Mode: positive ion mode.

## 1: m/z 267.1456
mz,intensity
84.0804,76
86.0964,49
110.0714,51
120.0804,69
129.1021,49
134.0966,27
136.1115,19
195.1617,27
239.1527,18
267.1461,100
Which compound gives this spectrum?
Tentative composition C12H19N4O3+. Confidence 0.76. Retention 2.2 min.

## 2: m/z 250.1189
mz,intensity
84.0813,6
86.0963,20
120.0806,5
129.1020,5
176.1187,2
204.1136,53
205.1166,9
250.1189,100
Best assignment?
Fragments: 204.1136 C11H14N3O+, 129.1020 C6H13N2O+, 86.0963 C5H12N+, 84.0813 C5H10N+. Tentative composition C12H16N3O3+. Confidence 0.85. Retention 2.5 min.

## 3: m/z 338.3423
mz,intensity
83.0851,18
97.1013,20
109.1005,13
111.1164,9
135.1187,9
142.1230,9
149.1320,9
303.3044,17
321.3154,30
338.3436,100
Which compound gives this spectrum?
C22H44NO+; most likely C22H43NO as [M+H]+. No structure assigned. Confidence 0.97. Retention 7.9 min.

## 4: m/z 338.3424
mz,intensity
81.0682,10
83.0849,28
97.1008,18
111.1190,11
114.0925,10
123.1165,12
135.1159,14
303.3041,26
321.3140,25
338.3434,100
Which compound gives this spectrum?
C22H44NO+; most likely C22H43NO as [M+H]+. No structure assigned. Likely class: Fatty Acyls. Confidence 0.94. Retention 7.9 min.

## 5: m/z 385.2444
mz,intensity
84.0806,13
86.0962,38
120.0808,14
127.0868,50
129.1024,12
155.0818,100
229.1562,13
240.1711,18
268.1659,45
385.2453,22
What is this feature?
Assigned ions: 268.1659 C13H22N3O3+, 155.0818 C7H11N2O2+, 127.0868 C6H11N2O+. C18H33N4O5+; most likely C18H32N4O5 as [M+H]+. No structure assigned. Likely class: Polypeptides. Confidence 0.97. Retention 2.5 min.

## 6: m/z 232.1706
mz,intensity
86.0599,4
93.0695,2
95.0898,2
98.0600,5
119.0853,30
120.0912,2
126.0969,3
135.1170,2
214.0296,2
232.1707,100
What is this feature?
Ion formula C15H22NO+; adduct and structure open. Confidence 0.99. Retention 3.9 min.

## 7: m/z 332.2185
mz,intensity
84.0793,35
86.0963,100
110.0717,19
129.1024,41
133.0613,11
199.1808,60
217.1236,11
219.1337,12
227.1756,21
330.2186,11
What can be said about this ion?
Fragments: 227.1756 C12H23N2O2+, 199.1808 C11H23N2O+, 129.1024 C6H13N2O+, 86.0963 C5H12N+. C15H30N3O5+; most likely C15H29N3O5 as [M+H]+. No structure assigned. Confidence 0.95. Retention 2.1 min.

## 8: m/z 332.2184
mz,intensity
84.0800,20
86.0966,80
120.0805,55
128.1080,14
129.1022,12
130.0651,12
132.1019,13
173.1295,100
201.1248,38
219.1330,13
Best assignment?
C15H30N3O5+; most likely C15H29N3O5 as [M+H]+. No structure assigned. Confidence 0.95. Retention 2.6 min.

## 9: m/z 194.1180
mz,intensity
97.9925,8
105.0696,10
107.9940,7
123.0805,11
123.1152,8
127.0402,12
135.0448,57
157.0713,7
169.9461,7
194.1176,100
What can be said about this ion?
Peaks explained: 135.0448 C8H7O2+, 123.0805 C8H11O+. Ion formula C11H16NO2+; adduct and structure open. Confidence 0.97. Retention 4.0 min.

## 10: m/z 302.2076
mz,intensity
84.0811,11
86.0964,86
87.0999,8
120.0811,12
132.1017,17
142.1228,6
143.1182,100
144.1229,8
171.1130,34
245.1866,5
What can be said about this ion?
Fragments: 171.1130 C8H15N2O2+, 143.1182 C7H15N2O+, 132.1017 C6H14NO2+, 120.0811 C8H10N+, 86.0964 C5H12N+, 84.0811 C5H10N+. C14H28N3O4+; most likely C14H27N3O4 as [M+H]+. No structure assigned. Confidence 0.95. Retention 2.6 min.
Candidates for C14H27N3O4 [M+H]+, with the chance of each: Gly-Ile-Ile, CCC(C)C(NC(=O)C(NC(=O)CN)C(C)CC)C(=O)O (7%) | Gly-Leu-Ile, CCC(C)C(NC(=O)C(CC(C)C)NC(=O)CN)C(=O)O (4%) | Gly-Ile-Leu, CCC(C)C(NC(=O)CN)C(=O)NC(CC(C)C)C(=O)O (3%) | other (86%)

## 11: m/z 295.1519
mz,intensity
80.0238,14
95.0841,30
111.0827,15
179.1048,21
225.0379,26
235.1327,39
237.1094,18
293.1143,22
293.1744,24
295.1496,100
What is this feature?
Unassigned. Retention 8.1 min.

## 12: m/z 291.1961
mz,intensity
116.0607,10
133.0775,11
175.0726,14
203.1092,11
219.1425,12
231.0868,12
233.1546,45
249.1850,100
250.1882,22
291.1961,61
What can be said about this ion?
Fragments: 249.1850 C16H25O2+, 233.1546 C15H21O2+. Ion formula C18H27O3+; adduct and structure open. Confidence 0.95. Retention 4.7 min.

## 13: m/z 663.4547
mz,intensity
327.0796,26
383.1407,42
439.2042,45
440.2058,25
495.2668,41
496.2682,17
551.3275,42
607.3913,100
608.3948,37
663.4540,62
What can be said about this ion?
[M+H]+ of C42H63O4P. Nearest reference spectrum Tris(2,4-di-tert-butylphenyl)phosphate, CC(C)(C)c1ccc(OP(=O)(Oc2ccc(C(C)(C)C)cc2C(C)(C)C)Oc2ccc(C(C)(C)C)cc2C(C)(C)C)c(C(C)(C)C)c1; the fit is partial, so an isomer is as likely. Retention 8.5 min.

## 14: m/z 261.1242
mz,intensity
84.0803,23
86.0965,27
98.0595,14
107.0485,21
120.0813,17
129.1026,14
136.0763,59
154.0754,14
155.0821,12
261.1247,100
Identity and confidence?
Main product ions: 136.0763 C8H10NO+, 107.0485 C7H7O+, 86.0965 C5H12N+, 84.0803 C5H10N+. Ion formula C14H17N2O3+; adduct and structure open. Confidence 1.00. Retention 2.3 min.

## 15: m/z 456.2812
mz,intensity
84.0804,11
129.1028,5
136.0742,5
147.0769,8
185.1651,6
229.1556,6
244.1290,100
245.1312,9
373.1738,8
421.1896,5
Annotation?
Fragment formulas: 244.1290 C10H18N3O4+, 84.0804 C5H10N+. C21H38N5O6+; most likely C21H37N5O6 as [M+H]+. No structure assigned. Confidence 0.94. Retention 2.1 min.

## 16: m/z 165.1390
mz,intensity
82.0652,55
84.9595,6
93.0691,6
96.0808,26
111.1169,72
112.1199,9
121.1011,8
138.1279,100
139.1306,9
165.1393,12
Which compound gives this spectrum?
C10H17N2+; most likely C10H16N2 as [M+H]+. No structure assigned. Confidence 0.96. Retention 3.5 min.
Candidates for C10H16N2 [M+H]+, with the chance of each: 2,5-diisocyano-2,5-dimethylhexane, [C-]#[N+]C(C)(C)CCC(C)(C)[N+]#[C-] (30%) | 1,8-diisocyanooctane, [C-]#[N+]CCCCCCCC[N+]#[C-] (15%) | 2,2,5,5-tetramethylhexanedinitrile, CC(C)(C#N)CCC(C)(C)C#N (11%) | 2,5-diisocyano-2,4-dimethylhexane, [C-]#[N+]C(C)C(C)CC(C)(C)[N+]#[C-] (5%) | other (39%)

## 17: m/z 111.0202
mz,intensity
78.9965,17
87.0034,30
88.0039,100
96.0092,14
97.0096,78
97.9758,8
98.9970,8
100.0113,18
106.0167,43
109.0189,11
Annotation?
Unknown. Retention 6.4 min.

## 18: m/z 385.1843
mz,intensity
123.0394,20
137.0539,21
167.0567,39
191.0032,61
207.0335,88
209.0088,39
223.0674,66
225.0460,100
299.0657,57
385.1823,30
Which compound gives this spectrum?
No confident match or formula. Retention 6.1 min.

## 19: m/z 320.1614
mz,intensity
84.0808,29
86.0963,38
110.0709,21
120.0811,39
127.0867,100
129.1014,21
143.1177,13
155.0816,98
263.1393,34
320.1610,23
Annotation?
Ion formula C16H22N3O4+; adduct and structure open. Confidence 0.99. Retention 2.4 min.

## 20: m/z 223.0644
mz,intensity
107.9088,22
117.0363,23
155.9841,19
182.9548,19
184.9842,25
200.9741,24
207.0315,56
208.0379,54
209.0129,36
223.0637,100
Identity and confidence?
No confident match or formula. Retention 7.6 min.

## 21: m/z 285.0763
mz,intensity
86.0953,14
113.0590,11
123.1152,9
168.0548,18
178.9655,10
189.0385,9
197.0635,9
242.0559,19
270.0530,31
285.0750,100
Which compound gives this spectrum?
No confident match or formula. Retention 3.0 min.

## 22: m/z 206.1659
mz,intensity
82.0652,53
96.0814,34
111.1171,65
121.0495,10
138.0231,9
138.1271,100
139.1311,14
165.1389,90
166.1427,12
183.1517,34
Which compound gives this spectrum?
Ion formula C12H20N3+; adduct and structure open. This ion alone may not settle the call. Confidence 0.95. Retention 3.5 min.

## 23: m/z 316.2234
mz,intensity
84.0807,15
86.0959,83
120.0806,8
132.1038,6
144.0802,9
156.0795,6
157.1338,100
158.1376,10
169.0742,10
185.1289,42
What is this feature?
C15H30N3O4+; most likely C15H29N3O4 as [M+H]+. No structure assigned. Confidence 0.96. Retention 2.6 min.
Candidates for C15H29N3O4 [M+H]+, with the chance of each: Ala-Ile-Ile, CCC(C)C(NC(=O)C(NC(=O)C(C)N)C(C)CC)C(=O)O (8%) | Ala-Ile-Leu, CCC(C)C(NC(=O)C(C)N)C(=O)NC(CC(C)C)C(=O)O (6%) | Ala-Leu-Ile, CCC(C)C(NC(=O)C(CC(C)C)NC(=O)C(C)N)C(=O)O (5%) | Ala-Leu-Leu, CC(C)CC(NC(=O)C(CC(C)C)NC(=O)C(C)N)C(=O)O (3%) | other (78%)

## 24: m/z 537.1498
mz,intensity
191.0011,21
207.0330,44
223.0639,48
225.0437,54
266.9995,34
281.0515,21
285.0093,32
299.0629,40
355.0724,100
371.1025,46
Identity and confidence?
Unassigned. Retention 7.1 min.

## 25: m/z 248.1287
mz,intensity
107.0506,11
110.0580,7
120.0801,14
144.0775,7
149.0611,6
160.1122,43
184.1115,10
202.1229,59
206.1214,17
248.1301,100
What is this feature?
Peaks explained: 202.1229 C13H16NO+, 184.1115 C13H14N+, 160.1122 C11H14N+, 120.0801 C8H10N+. C14H18NO3+; most likely C14H17NO3 as [M+H]+. No structure assigned. Confidence 0.94. Retention 3.1 min.
Candidates for C14H17NO3 [M+H]+, with the chance of each: 2-(4-oxopent-2-en-2-ylamino)-3-phenylpropanoic acid, CC(=O)C=C(C)NC(Cc1ccccc1)C(=O)O (44%) | other (56%)

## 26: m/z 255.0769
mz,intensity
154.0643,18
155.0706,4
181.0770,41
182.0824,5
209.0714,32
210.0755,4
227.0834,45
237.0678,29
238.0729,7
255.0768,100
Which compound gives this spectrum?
C14H11N2O3+; most likely C14H10N2O3 as [M+H]+. No structure assigned. Confidence 0.96. Retention 3.3 min.
Candidates for C14H10N2O3 [M+H]+, with the chance of each: 9H-Pyrido(3,4-b)indole-3-carboxylic acid, 1-acetyl-, CC(=O)c1nc(C(=O)O)cc2c1[nH]c1ccccc12 (15%) | O=C(O)c1cc2c([nH]c3ccccc32)c(C=CO)n1 (in silico) (10%) | other (75%)

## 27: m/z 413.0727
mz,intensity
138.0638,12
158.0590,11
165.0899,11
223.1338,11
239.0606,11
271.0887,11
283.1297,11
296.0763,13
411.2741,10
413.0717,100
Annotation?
Not annotated. Retention 4.3 min.

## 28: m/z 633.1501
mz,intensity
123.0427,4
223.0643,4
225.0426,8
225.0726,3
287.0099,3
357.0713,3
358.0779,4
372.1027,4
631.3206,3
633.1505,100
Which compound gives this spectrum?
Unassigned. Retention 7.7 min.

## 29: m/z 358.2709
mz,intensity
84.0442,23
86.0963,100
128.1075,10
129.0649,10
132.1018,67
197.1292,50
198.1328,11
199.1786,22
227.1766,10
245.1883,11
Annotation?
C18H36N3O4+; most likely C18H35N3O4 as [M+H]+. No structure assigned. Confidence 0.97. Retention 2.8 min.
Candidates for C18H35N3O4 [M+H]+, with the chance of each: Leu-leu-leu, CC(C)CC(N)C(=O)NC(CC(C)C)C(=O)NC(CC(C)C)C(=O)O (6%) | Ile-Ile-Ile, CCC(C)C(N)C(=O)NC(C(=O)NC(C(=O)O)C(C)CC)C(C)CC (5%) | other (89%)

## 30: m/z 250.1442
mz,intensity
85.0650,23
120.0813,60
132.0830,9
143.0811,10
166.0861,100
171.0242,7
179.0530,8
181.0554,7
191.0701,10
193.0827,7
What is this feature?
Main product ions: 191.0701 C11H11O3+, 166.0861 C9H12NO2+, 120.0813 C8H10N+, 85.0650 C5H9O+. Ion formula C14H20NO3+; adduct and structure open. Confidence 1.00. Retention 3.1 min.

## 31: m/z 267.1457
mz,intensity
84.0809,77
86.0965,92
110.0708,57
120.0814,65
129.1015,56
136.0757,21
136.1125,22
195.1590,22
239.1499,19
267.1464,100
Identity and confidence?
Tentative composition C12H19N4O3+. Confidence 0.76. Retention 2.2 min.

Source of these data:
Organism: Eggerthella lenta
Instrument: maXis
Preparation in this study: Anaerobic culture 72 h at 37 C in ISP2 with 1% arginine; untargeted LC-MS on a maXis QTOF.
Medium: ISP2 with 1% arginine
Time: 72 h
Strain: RC46F
Method: maXis
Setting: anaerobic, 37 C
Study: UCSF E lenta cultures of 30 isolates
Repository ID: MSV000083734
